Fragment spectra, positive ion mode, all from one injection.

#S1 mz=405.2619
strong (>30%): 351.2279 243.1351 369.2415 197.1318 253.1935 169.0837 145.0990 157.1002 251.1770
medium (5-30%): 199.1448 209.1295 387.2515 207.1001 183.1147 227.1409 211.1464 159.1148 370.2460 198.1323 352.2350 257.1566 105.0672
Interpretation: Composition C24H37O5+; not identified further. Confidence 1.00. Observed at 4.3 min.
Assigned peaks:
  157.1002 C12H13+
  159.1148 C12H15+
  169.0837 C9H13O3+
  183.1147 C14H15+
  197.1318 C15H17+
  207.1001 C12H15O3+
  211.1464 C16H19+
  227.1409 C16H19O+
  243.1351 C16H19O2+
  253.1935 C19H25+
  351.2279 C24H31O2+
  369.2415 C24H33O3+
  387.2515 C24H35O4+

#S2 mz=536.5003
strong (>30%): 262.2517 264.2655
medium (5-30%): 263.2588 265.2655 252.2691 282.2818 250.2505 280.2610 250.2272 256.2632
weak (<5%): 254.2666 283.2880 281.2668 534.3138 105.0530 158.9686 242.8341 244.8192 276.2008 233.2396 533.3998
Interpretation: Lipid: Cer 34:2;O2 (C34H65NO3, [M+H]+). Sum composition; the individual chains are not resolved. Observed at 9.0 min.
Assigned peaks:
  250.2505 C17H32N+
  252.2691 C17H34N+
  256.2632 C16H34NO+
  262.2517 C18H32N+
  264.2655 C18H34N+
  280.2610 C18H34NO+
  282.2818 C18H36NO+

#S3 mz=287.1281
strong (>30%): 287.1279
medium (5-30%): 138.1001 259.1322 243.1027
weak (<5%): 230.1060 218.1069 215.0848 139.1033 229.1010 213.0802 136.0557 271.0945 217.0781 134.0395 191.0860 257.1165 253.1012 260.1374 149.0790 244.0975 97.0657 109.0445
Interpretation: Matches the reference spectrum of Zolazepam. Formula C15H15FN4O, ion [M+H]+, structure Cc1nn(C)c2c1C(c1ccccc1F)=NCC(=O)N2C. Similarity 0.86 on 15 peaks. Observed at 2.4 min.
Assigned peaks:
  109.0445 C7H6F+ fluorobenzyl
  134.0395 C8H5FN+
  136.0557 C8H7FN+
  213.0802 C13H10FN2+
  217.0781 C12H10FN2O+
  218.1069 C12H13FN3+
  230.1060 C13H13FN3+
  243.1027 C13H12FN4+
  259.1322 C14H16FN4+
  287.1279 C15H16FN4O+ precursor

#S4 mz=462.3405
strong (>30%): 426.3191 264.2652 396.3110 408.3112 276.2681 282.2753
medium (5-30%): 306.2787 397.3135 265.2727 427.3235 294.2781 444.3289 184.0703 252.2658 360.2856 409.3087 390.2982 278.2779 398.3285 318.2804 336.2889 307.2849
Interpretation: Likely formula C24H47NO7 ([M+H]+, ion C24H48NO7+). Confidence 0.96. Observed at 5.2 min.
Structure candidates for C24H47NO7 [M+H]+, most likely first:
  CCCCCCCCCCCCCC=CC(O)C(CO)NC(C=O)C(O)C(O)C(O)CO (in silico), p=7%
  CCCCCCCC(CCCCCC=CC(O)C(N)CO)C1OC(CO)C(O)C(O)C1O, p=5%
  CCCCCCCCCCCCCC=CC(O)(C(N)CO)C1OC(CO)C(O)C(O)C1O, p=4%
  something else, p=84%
Assigned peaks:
  252.2658 C17H34N+
  264.2652 C18H34N+
  282.2753 C18H36NO+
  294.2781 C19H36NO+
  318.2804 C21H36NO+
  336.2889 C21H38NO2+
  390.2982 C24H40NO3+
  396.3110 C23H42NO4+
  398.3285 C23H44NO4+
  408.3112 C24H42NO4+
  426.3191 C24H44NO5+
  444.3289 C24H46NO6+

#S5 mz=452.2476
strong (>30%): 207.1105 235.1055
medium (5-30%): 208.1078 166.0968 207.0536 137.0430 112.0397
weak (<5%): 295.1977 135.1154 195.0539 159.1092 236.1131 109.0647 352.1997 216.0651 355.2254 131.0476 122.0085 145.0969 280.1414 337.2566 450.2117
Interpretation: No annotation. Observed at 4.4 min.

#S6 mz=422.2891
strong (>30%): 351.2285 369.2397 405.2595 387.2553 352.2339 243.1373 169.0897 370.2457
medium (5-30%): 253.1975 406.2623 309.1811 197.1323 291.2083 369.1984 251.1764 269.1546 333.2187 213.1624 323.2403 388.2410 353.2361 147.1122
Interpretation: Composition C24H40NO5+; not identified further. Confidence 0.96. Observed at 4.4 min.
Assigned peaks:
  197.1323 C15H17+
  213.1624 C16H21+
  291.2083 C22H27+
  309.1811 C21H25O2+
  323.2403 C23H31O+
  333.2187 C24H29O+
  351.2285 C24H31O2+
  369.2397 C24H33O3+
  387.2553 C24H35O4+
  405.2595 C24H37O5+

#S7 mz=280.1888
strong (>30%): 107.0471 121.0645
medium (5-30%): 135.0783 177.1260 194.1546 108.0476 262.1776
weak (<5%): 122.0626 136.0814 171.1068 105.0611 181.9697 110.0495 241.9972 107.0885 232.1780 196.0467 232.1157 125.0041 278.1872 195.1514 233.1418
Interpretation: Composition C16H26NO3+; not identified further. Confidence 0.99. Observed at 3.9 min.
Assigned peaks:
  107.0471 C7H7O+
  121.0645 C8H9O+
  135.0783 C9H11O+
  177.1260 C12H17O+
  194.1546 C12H20NO+
  262.1776 C16H24NO2+

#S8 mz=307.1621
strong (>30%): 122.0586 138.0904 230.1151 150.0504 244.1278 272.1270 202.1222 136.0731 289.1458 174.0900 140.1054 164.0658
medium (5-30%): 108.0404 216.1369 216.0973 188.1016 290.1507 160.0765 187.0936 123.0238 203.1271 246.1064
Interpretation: Composition C16H23N2O4+; not identified further. Confidence 0.96. Observed at 3.7 min.
Assigned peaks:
  122.0586 C7H8NO+
  138.0904 C8H12NO+
  140.1054 C8H14NO+
  160.0765 C10H10NO+
  174.0900 C11H12NO+
  202.1222 C13H16NO+
  216.1369 C14H18NO+
  230.1151 C14H16NO2+
  272.1270 C16H18NO3+

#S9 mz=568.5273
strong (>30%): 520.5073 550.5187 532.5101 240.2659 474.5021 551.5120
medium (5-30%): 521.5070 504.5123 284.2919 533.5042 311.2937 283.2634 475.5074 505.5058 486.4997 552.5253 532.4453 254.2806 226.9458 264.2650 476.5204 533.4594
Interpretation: Ion formula probably C35H70NO4+. Confidence 0.86. Observed at 8.4 min.
Assigned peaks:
  240.2659 C16H34N+
  283.2634 C18H35O2+
  284.2919 C18H38NO+
  311.2937 C20H39O2+
  474.5021 C33H64N+
  476.5204 C33H66N+
  486.4997 C34H64N+
  504.5123 C34H66NO+
  520.5073 C34H66NO2+
  532.5101 C35H66NO2+
  550.5187 C35H68NO3+

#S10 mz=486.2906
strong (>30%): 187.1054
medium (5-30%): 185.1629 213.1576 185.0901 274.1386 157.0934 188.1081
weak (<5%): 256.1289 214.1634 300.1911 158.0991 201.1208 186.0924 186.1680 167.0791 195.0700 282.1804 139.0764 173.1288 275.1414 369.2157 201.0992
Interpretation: Likely formula C22H39N5O7 ([M+H]+, ion C22H40N5O7+). Confidence 1.00. Observed at 2.4 min.
Structure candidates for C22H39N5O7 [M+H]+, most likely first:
  CC(C)CC(NC(=O)C(N)C(C)C)C(=O)NC(CO)C(=O)N1CCCC1C(=O)NC(C)C(=O)O, p=30%
  CCC(C)C(NC(=O)C(N)C(C)C)C(=O)NC(CO)C(=O)N1CCCC1C(=O)NC(C)C(=O)O (in silico), p=5%
  something else, p=65%
Assigned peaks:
  256.1289 C11H18N3O4+
  274.1386 C11H20N3O5+

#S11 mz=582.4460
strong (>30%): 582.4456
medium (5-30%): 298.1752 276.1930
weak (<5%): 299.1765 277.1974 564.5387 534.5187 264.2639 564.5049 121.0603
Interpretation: Likely formula C35H61NO4 ([M+Na]+, ion C35H61NNaO4+). Confidence 0.93. Observed at 9.0 min.
Assigned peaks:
  264.2639 C16H35NNa+
  298.1752 C17H25NNaO2+
  582.4456 C35H61NNaO4+ precursor

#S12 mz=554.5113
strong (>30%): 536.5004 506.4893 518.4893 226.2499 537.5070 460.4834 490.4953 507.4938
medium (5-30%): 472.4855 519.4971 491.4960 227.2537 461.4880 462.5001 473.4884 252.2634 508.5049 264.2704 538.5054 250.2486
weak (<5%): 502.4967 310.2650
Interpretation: Likely formula C34H67NO4 ([M+H]+, ion C34H68NO4+). Likely class: Sphingolipids. Confidence 0.99. Observed at 8.1 min.
Assigned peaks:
  226.2499 C15H32N+
  264.2704 C18H34N+
  460.4834 C32H62N+
  462.5001 C32H64N+
  472.4855 C33H62N+
  490.4953 C33H64NO+
  506.4893 C33H64NO2+
  508.5049 C33H66NO2+
  518.4893 C34H64NO2+
  536.5004 C34H66NO3+

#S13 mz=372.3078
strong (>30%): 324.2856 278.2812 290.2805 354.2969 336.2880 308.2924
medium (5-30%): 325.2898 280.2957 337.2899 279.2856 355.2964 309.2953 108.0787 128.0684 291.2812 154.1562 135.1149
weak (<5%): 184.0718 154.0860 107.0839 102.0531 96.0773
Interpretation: Composition C21H42NO4+; not identified further. Confidence 0.99. Observed at 5.7 min.
Assigned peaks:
  102.0531 C4H8NO2+
  107.0839 C8H11+
  108.0787 C7H10N+
  135.1149 C10H15+
  154.0860 C8H12NO2+
  278.2812 C19H36N+
  290.2805 C20H36N+
  308.2924 C20H38NO+
  324.2856 C20H38NO2+
  336.2880 C21H38NO2+
  354.2969 C21H40NO3+

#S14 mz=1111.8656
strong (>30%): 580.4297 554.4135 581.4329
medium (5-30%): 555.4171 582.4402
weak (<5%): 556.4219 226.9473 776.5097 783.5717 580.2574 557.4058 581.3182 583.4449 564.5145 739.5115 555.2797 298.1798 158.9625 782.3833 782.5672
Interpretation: No confident match or formula. Observed at 8.7 min.

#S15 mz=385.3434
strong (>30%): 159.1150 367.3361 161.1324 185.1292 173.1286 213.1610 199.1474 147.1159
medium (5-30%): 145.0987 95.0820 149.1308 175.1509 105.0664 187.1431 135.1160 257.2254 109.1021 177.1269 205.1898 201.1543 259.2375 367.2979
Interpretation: Composition C27H45O+; not identified further. Confidence 0.98. Observed at 7.8 min.
Assigned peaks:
  109.1021 C8H13+
  135.1160 C10H15+
  147.1159 C11H15+
  149.1308 C11H17+
  159.1150 C12H15+
  161.1324 C12H17+
  177.1269 C12H17O+
  199.1474 C15H19+
  213.1610 C16H21+
  257.2254 C19H29+
  367.3361 C27H43+

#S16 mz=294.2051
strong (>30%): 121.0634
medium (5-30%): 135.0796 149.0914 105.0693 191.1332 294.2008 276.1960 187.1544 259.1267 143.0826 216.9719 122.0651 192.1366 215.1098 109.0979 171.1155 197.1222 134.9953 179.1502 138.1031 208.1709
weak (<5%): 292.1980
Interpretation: Embutramide, CCC(CC)(CNC(=O)CCCO)c1cccc(OC)c1 or a close isomer (C17H27NO3, [M+H]+). Confidence 0.90. Observed at 5.0 min.
Structure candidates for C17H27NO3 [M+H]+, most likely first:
  Embutramide, CCC(CC)(CNC(=O)CCCO)c1cccc(OC)c1, p=45%
  something else, p=55%
Assigned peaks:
  105.0693 C8H9+
  121.0634 C8H9O+
  135.0796 C9H11O+
  208.1709 C13H22NO+
  276.1960 C17H26NO2+

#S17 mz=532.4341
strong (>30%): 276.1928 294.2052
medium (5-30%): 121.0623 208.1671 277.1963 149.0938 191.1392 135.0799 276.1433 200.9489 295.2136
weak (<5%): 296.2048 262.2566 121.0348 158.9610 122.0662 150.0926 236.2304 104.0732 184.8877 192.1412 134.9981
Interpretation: Likely formula C33H57NO4 ([M+H]+, ion C33H58NO4+). Confidence 0.91. Observed at 8.7 min.
Assigned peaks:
  135.0799 C9H11O+
  208.1671 C13H22NO+
  276.1928 C17H26NO2+
  294.2052 C17H28NO3+

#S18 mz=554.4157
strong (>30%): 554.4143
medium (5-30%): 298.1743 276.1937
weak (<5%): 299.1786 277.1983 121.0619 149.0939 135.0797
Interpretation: Likely formula C33H57NO4 ([M+Na]+, ion C33H57NNaO4+). Confidence 0.98. Observed at 8.6 min.
Assigned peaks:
  121.0619 C6H10NaO+
  298.1743 C17H25NNaO2+
  554.4143 C33H57NNaO4+ precursor

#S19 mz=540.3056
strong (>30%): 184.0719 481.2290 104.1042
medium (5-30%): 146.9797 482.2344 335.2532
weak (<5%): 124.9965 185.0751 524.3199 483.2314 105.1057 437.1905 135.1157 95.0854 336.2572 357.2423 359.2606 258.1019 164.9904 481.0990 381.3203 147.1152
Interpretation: Composition C26H48NNaO7P+; not identified further. Confidence 0.99. Observed at 5.5 min.
Assigned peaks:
  481.2290 C23H39NaO7P+

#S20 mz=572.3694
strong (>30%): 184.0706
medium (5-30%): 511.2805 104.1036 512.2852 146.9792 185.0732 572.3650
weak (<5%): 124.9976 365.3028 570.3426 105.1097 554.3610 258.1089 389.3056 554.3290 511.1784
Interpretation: Composition C30H55NO7P+; not identified further. Confidence 1.00. Observed at 6.2 min.

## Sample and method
Source given for the study: animalia
MS platform: maXis
Preparation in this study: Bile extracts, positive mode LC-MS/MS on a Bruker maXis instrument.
Material: bile
Method: positive mode LC-MS/MS, maXis
Data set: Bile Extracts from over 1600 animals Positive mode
Tags: Bile Acids, Animals, Bile Salts
Repository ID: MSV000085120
